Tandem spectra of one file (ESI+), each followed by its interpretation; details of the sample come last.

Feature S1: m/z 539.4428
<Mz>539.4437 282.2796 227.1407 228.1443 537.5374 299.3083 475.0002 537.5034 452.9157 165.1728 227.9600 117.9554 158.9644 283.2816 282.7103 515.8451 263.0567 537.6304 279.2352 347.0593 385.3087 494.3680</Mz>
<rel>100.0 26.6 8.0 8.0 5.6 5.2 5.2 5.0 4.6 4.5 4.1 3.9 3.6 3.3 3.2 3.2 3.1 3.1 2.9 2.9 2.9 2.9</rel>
Not annotated. RT 10.3 min.

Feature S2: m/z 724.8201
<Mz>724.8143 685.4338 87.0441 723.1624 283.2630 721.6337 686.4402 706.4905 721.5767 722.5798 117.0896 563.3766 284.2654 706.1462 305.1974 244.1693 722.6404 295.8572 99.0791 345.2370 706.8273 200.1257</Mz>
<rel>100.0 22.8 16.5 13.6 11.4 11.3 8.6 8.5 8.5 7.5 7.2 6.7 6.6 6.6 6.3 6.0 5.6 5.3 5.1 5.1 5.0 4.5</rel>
Unknown. RT 10.7 min.

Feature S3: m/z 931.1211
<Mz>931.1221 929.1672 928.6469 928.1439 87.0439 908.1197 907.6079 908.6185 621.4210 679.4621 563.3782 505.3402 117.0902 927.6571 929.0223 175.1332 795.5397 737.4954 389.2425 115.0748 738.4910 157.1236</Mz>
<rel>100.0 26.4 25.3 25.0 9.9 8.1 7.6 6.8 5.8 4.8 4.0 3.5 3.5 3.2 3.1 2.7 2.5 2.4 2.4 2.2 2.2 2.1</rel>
Not annotated. RT 9.7 min.

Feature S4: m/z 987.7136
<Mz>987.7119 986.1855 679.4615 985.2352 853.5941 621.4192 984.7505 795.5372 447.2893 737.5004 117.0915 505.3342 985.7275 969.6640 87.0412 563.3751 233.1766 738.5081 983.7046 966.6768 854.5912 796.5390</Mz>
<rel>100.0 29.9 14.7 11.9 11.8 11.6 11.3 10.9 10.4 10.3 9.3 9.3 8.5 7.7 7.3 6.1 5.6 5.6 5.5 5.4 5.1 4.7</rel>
Not annotated. RT 10.0 min.

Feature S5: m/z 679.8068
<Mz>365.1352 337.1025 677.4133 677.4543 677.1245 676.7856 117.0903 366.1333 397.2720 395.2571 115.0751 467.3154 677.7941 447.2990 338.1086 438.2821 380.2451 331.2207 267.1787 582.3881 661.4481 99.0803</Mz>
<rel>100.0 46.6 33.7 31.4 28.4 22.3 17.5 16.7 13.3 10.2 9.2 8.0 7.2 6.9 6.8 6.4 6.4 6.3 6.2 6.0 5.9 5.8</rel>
Not annotated. RT 10.2 min.

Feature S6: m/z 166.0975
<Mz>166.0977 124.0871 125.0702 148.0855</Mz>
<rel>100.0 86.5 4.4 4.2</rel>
C8H12N3O+; most likely C8H11N3O as [M+H]+. No structure assigned. Class: Organonitrogen compounds. RT 11.0 min.
Chance of each structure for C8H11N3O [M+H]+: N-(4,6-dimethylpyrimidin-2-yl)acetamide, CC(=O)Nc1nc(C)cc(C)n1, p=5%; N-(2,5-dimethylpyrimidin-4-yl)acetamide, CC(=O)Nc1nc(C)ncc1C (in silico), p=5%; other, p=90%
Peaks: m/z 124.0871 C6H10N3+ (loss of C2H2O); m/z 125.0702 C6H9N2O+ (loss of C2H3N); m/z 166.0977 C8H12N3O+ precursor

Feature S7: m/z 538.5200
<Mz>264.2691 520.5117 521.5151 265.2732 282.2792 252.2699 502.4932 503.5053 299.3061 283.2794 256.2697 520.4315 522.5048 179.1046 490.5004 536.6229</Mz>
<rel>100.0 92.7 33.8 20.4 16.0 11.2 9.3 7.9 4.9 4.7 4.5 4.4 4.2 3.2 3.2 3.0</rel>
ceramide; Cer 18:1;O2/16:0; C34H67NO3; [M+H]+. Double-bond positions are not determined. RT 9.9 min.
Peaks: m/z 252.2699 C17H34N+; m/z 264.2691 C18H34N+; m/z 282.2792 C18H36NO+; m/z 520.5117 C34H66NO2+ (loss of H2O)

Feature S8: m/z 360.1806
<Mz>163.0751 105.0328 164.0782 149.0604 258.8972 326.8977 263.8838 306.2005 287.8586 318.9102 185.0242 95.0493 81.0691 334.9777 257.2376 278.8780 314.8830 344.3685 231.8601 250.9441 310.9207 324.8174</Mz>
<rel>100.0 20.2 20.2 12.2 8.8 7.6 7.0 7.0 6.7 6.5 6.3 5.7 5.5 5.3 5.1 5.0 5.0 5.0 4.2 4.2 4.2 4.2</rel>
The ion is C20H26NO5+. RT 12.1 min.
Peaks: m/z 81.0691 C6H9+; m/z 95.0493 C6H7O+; m/z 105.0328 C7H5O+; m/z 149.0604 C9H9O2+; m/z 163.0751 C10H11O2+

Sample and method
Source: Homo sapiens
Acquired on: maXis
Preparation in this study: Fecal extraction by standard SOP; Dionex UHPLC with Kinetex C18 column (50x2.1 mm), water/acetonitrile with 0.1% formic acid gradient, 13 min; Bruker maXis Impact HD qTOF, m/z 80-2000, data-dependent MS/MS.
Material: feces
Project: Danone fermentation study
